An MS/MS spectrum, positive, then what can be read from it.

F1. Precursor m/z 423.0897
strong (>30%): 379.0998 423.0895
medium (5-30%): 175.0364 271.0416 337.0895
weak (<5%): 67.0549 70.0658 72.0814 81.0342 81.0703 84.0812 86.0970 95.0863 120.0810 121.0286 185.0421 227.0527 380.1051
C17H20NaO11+; most likely C17H20O11 as [M+Na]+. No structure assigned. Estimated probability 0.96. Energy setting: 27.5.
Annotated peaks: 423.0895 C17H20NaO11+ (precursor) | 379.0998 C16H20NaO9+ | 337.0895 C14H18NaO8+ | 227.0527 C8H12NaO6+ | 175.0364 C8H8NaO3+ | 121.0286 C7H5O2+

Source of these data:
Organism listed for the study: Vachellia farnesiana
Mass spectrometer: Q Exactive
Study: Reference metabolome of Vachellia farnesiana, several tissues, redundant spectra removed
